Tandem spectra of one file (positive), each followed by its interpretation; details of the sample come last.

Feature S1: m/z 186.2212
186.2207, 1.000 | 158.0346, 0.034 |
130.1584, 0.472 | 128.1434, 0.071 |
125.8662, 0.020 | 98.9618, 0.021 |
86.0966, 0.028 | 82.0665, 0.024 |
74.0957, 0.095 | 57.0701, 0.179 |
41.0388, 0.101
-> The ion is C12H28N+. Likely class: Organonitrogen compounds.
Fragment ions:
  m/z 186.2207 precursor
  m/z 130.1584 C8H20N+ loss of C4H8
  m/z 128.1434 C8H18N+ loss of C4H10
  m/z 86.0966 C5H12N+
  m/z 74.0957 C4H12N+
  m/z 57.0701 C4H9+
  m/z 41.0388 C3H5+

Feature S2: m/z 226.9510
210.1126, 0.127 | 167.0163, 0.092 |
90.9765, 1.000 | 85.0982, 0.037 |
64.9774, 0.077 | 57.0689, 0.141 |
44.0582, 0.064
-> No annotation.

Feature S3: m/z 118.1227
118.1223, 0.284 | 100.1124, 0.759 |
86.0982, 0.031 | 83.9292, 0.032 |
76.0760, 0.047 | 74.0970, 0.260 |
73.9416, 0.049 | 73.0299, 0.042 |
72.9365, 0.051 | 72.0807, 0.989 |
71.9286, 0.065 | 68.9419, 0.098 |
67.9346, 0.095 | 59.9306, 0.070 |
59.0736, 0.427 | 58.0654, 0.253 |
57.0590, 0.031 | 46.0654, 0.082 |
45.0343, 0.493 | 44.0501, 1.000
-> Level 2: N,N-Diethylethanolamine | C6H15NO | [M+H]+ | CCN(CC)CCO.
Fragment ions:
  m/z 118.1223 precursor
  m/z 100.1124 C6H14N+ loss of H2O
  m/z 74.0970 C4H12N+ loss of C2H4O
  m/z 72.0807 C4H10N+ loss of C2H6O
  m/z 58.0654 C3H8N+ loss of C3H8O
  m/z 46.0654 C2H8N+ loss of C4H8O
  m/z 45.0343 C2H5O+ loss of C4H11N
  m/z 44.0501 C2H6N+ loss of C4H10O

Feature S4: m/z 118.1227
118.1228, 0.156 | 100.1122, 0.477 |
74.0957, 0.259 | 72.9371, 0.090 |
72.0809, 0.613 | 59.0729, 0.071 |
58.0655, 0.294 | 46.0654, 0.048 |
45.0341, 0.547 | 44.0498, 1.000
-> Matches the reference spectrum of N,N-Diethylethanolamine. Formula C6H15NO, ion [M+H]+, structure CCN(CC)CCO.
Fragment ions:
  m/z 118.1228 precursor
  m/z 100.1122 C6H14N+ loss of H2O
  m/z 74.0957 C4H12N+ loss of C2H4O
  m/z 72.0809 C4H10N+ loss of C2H6O
  m/z 58.0655 C3H8N+ loss of C3H8O
  m/z 46.0654 C2H8N+ loss of C4H8O
  m/z 45.0341 C2H5O+ loss of C4H11N
  m/z 44.0498 C2H6N+ loss of C4H10O

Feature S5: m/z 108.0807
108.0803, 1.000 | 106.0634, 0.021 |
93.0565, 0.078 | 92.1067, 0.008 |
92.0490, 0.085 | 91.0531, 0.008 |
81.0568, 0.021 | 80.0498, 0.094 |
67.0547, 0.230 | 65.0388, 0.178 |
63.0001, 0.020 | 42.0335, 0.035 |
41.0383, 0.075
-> [M+H]+, C7H9N, Cc1cccc(C)n1, 2,6-Dimethylpyridine [level 2]. (Pyridines and derivatives).
Fragment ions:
  m/z 108.0803 precursor
  m/z 93.0565 C6H7N+•
  m/z 92.0490 C6H6N+ loss of CH4
  m/z 80.0498 C5H6N+ loss of C2H4
  m/z 67.0547 C5H7+ loss of C2H3N
  m/z 65.0388 C5H5+ loss of C2H5N
  m/z 42.0335 C2H4N+ loss of C5H6
  m/z 41.0383 C3H5+ loss of C4H5N

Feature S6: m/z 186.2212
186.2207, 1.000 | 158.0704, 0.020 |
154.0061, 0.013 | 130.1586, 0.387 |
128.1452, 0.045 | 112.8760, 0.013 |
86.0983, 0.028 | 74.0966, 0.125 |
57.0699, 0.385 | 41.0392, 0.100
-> The ion is C12H28N+. Likely class: Organonitrogen compounds.
Fragment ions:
  m/z 186.2207 precursor
  m/z 130.1586 C8H20N+ loss of C4H8
  m/z 74.0966 C4H12N+
  m/z 57.0699 C4H9+
  m/z 41.0392 C3H5+

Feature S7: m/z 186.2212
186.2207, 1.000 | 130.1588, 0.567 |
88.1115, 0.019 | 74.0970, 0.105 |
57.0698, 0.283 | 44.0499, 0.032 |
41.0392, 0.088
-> The ion is C12H28N+. Likely class: Organonitrogen compounds.
Fragment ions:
  m/z 186.2207 precursor
  m/z 130.1588 C8H20N+ loss of C4H8
  m/z 74.0970 C4H12N+
  m/z 57.0698 C4H9+
  m/z 44.0499 C2H6N+
  m/z 41.0392 C3H5+

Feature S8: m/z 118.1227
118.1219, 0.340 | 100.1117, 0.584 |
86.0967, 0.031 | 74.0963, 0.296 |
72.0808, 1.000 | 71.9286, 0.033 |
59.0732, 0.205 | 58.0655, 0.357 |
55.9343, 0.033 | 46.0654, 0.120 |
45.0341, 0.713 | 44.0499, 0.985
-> Neutral formula C6H15NO ([M+H]+); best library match N,N-Diethylethanolamine, SMILES CCN(CC)CCO. No standard was run, so an isomer is possible.
Fragment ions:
  m/z 118.1219 precursor
  m/z 100.1117 C6H14N+ loss of H2O
  m/z 74.0963 C4H12N+ loss of C2H4O
  m/z 72.0808 C4H10N+ loss of C2H6O
  m/z 58.0655 C3H8N+ loss of C3H8O
  m/z 46.0654 C2H8N+ loss of C4H8O
  m/z 45.0341 C2H5O+ loss of C4H11N
  m/z 44.0499 C2H6N+ loss of C4H10O

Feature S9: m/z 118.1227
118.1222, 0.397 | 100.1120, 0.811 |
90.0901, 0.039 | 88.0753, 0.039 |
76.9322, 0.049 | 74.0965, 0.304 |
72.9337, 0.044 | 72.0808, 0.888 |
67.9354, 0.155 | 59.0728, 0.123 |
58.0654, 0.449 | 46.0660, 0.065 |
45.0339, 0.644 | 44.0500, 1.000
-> [M+H]+ of N,N-Diethylethanolamine (C6H15NO); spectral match. C(C)N(CC)CCO.
Fragment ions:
  m/z 118.1222 precursor
  m/z 100.1120 C6H14N+ loss of H2O
  m/z 74.0965 C4H12N+ loss of C2H4O
  m/z 72.0808 C4H10N+ loss of C2H6O
  m/z 58.0654 C3H8N+ loss of C3H8O
  m/z 46.0660 C2H8N+ loss of C4H8O
  m/z 45.0339 C2H5O+ loss of C4H11N
  m/z 44.0500 C2H6N+ loss of C4H10O

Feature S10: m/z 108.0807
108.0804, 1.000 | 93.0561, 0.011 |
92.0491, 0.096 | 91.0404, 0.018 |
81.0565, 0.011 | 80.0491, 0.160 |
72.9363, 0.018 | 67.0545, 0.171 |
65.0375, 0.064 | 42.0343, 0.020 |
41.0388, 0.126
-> Level 3: C7H9N | [M+H]+ | 2,6-Dimethylpyridine or isomer | Cc1cccc(C)n1. Compound class: Organoheterocyclic compounds > Pyridines and derivatives.
Fragment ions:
  m/z 108.0804 precursor
  m/z 92.0491 C6H6N+ loss of CH4
  m/z 80.0491 C5H6N+ loss of C2H4
  m/z 67.0545 C5H7+ loss of C2H3N
  m/z 65.0375 C5H5+ loss of C2H5N
  m/z 42.0343 C2H4N+ loss of C5H6
  m/z 41.0388 C3H5+ loss of C4H5N

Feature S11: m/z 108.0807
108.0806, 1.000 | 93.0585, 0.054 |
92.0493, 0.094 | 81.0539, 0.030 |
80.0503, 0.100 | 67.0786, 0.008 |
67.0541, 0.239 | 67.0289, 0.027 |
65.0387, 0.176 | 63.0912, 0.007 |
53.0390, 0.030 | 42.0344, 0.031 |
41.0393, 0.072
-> C7H9N, seen as [M+H]+. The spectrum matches 2,6-Dimethylpyridine, Cc1cccc(C)n1 (MSI level 2). Class: Organoheterocyclic compounds > Pyridines and derivatives.
Fragment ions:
  m/z 108.0806 precursor
  m/z 92.0493 C6H6N+ loss of CH4
  m/z 80.0503 C5H6N+ loss of C2H4
  m/z 67.0541 C5H7+ loss of C2H3N
  m/z 65.0387 C5H5+ loss of C2H5N
  m/z 42.0344 C2H4N+ loss of C5H6
  m/z 41.0393 C3H5+ loss of C4H5N

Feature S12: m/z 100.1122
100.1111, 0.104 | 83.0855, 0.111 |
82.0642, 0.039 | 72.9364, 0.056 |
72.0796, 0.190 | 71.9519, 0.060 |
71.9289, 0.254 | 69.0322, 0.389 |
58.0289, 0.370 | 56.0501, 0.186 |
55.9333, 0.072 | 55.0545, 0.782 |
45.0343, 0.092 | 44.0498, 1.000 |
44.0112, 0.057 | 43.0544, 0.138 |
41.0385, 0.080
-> Likely formula C6H13N ([M+H]+, ion C6H14N+).
Ranked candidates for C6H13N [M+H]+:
  CC1CCCCN1 (13%)
  Cyclohexylamine, NC1CCCCC1 (6%)
  2,5-dimethylpyrrolidine, CC1CCC(C)N1 (3%)
  something else (78%)
Fragment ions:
  m/z 100.1111 precursor
  m/z 83.0855 C6H11+ loss of NH3
  m/z 56.0501 C3H6N+ loss of C3H8
  m/z 55.0545 C4H7+ loss of C2H7N
  m/z 44.0498 C2H6N+ loss of C4H8
  m/z 43.0544 C3H7+ loss of C3H7N
  m/z 41.0385 C3H5+ loss of C3H9N

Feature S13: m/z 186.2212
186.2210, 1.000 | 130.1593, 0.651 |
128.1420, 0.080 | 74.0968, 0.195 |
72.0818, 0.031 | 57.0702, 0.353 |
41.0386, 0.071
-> The ion is C12H28N+.
Fragment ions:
  m/z 186.2210 precursor
  m/z 130.1593 C8H20N+ loss of C4H8
  m/z 74.0968 C4H12N+
  m/z 57.0702 C4H9+
  m/z 41.0386 C3H5+

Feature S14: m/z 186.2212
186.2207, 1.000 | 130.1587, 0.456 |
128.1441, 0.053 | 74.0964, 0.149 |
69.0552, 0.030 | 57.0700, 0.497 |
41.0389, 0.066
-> The ion is C12H28N+. Likely class: Organonitrogen compounds.
Fragment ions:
  m/z 186.2207 precursor
  m/z 130.1587 C8H20N+ loss of C4H8
  m/z 74.0964 C4H12N+
  m/z 57.0700 C4H9+
  m/z 41.0389 C3H5+

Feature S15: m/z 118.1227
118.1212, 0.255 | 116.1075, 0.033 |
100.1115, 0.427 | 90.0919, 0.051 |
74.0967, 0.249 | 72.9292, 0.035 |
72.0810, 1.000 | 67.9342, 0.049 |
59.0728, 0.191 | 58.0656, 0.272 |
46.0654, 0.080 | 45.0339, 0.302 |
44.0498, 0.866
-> Neutral formula C6H15NO ([M+H]+); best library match N,N-Diethylethanolamine, SMILES CCN(CC)CCO. Compound class: Organic nitrogen compounds / Organonitrogen compounds.
Fragment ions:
  m/z 118.1212 precursor
  m/z 100.1115 C6H14N+ loss of H2O
  m/z 74.0967 C4H12N+ loss of C2H4O
  m/z 72.0810 C4H10N+ loss of C2H6O
  m/z 58.0656 C3H8N+ loss of C3H8O
  m/z 46.0654 C2H8N+ loss of C4H8O
  m/z 45.0339 C2H5O+ loss of C4H11N
  m/z 44.0498 C2H6N+ loss of C4H10O

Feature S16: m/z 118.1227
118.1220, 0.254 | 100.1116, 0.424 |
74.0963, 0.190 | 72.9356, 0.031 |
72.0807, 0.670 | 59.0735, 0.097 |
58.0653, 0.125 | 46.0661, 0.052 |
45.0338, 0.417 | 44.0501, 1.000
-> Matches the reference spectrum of N,N-Diethylethanolamine. Formula C6H15NO, ion [M+H]+, structure CCN(CC)CCO. Class: Organic nitrogen compounds > Organonitrogen compounds.
Fragment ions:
  m/z 118.1220 precursor
  m/z 100.1116 C6H14N+ loss of H2O
  m/z 74.0963 C4H12N+ loss of C2H4O
  m/z 72.0807 C4H10N+ loss of C2H6O
  m/z 58.0653 C3H8N+ loss of C3H8O
  m/z 45.0338 C2H5O+ loss of C4H11N
  m/z 44.0501 C2H6N+ loss of C4H10O

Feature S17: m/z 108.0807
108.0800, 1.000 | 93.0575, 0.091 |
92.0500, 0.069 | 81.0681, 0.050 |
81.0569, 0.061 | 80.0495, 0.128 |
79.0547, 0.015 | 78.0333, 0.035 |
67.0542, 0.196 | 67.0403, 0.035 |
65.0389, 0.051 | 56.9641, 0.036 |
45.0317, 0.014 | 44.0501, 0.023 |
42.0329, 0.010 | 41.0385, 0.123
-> Tentative: 2,6-Dimethylpyridine (C7H9N, [M+H]+), Cc1cccc(C)n1, or a close isomer.
Fragment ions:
  m/z 108.0800 precursor
  m/z 93.0575 C6H7N+•
  m/z 92.0500 C6H6N+ loss of CH4
  m/z 80.0495 C5H6N+ loss of C2H4
  m/z 79.0547 C6H7+ loss of CH3N
  m/z 67.0542 C5H7+ loss of C2H3N
  m/z 65.0389 C5H5+ loss of C2H5N
  m/z 42.0329 C2H4N+ loss of C5H6
  m/z 41.0385 C3H5+ loss of C4H5N

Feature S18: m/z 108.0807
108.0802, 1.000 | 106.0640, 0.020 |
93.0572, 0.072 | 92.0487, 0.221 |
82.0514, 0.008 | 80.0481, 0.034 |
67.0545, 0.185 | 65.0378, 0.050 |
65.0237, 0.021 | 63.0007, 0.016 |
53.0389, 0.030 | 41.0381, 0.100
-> [M+H]+, C7H9N, c1ccc(C)nc1C, 2,6-Dimethylpyridine [level 2] No standard was run, so an isomer is possible. Compound class: Organoheterocyclic compounds / Pyridines and derivatives.
Fragment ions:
  m/z 108.0802 precursor
  m/z 93.0572 C6H7N+•
  m/z 92.0487 C6H6N+ loss of CH4
  m/z 67.0545 C5H7+ loss of C2H3N
  m/z 65.0378 C5H5+ loss of C2H5N
  m/z 41.0381 C3H5+ loss of C4H5N

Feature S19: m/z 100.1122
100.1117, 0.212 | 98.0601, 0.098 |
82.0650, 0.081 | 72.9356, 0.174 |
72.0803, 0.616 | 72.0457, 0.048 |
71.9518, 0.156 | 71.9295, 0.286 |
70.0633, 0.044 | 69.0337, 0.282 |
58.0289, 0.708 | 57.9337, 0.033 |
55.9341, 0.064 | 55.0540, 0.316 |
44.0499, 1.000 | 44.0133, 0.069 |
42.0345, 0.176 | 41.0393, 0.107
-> Likely formula C6H13N ([M+H]+, ion C6H14N+).
Ranked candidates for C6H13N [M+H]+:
  CC1CCCCN1 (13%)
  Cyclohexylamine, NC1CCCCC1 (6%)
  2,5-dimethylpyrrolidine, CC1CCC(C)N1 (3%)
  something else (78%)
Fragment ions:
  m/z 100.1117 precursor
  m/z 72.0803 C4H10N+ loss of C2H4
  m/z 55.0540 C4H7+ loss of C2H7N
  m/z 44.0499 C2H6N+ loss of C4H8
  m/z 42.0345 C2H4N+ loss of C4H10
  m/z 41.0393 C3H5+ loss of C3H9N

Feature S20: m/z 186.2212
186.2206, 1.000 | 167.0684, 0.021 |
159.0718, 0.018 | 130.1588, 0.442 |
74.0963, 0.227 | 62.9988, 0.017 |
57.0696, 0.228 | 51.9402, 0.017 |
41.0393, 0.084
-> The ion is C12H28N+. Likely class: Organonitrogen compounds.
Fragment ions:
  m/z 186.2206 precursor
  m/z 130.1588 C8H20N+ loss of C4H8
  m/z 74.0963 C4H12N+
  m/z 57.0696 C4H9+
  m/z 41.0393 C3H5+

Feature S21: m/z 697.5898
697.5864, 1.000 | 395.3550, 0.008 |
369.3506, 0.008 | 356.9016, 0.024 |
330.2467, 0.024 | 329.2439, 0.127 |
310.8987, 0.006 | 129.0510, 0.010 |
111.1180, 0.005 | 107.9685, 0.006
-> Not annotated.

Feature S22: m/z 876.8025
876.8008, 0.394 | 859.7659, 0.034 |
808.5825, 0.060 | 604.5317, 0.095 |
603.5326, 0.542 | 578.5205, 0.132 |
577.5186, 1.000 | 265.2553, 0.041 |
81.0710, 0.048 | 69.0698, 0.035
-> Lipid: TG 52:2 (C55H102O6, [M+NH4]+).
Fragment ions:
  m/z 876.8008 precursor
  m/z 603.5326 C39H71O4+
  m/z 577.5186 C37H69O4+

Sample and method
Sample origin: Homo sapiens
MS platform: 6545 Q-TOF LC/MS
Project: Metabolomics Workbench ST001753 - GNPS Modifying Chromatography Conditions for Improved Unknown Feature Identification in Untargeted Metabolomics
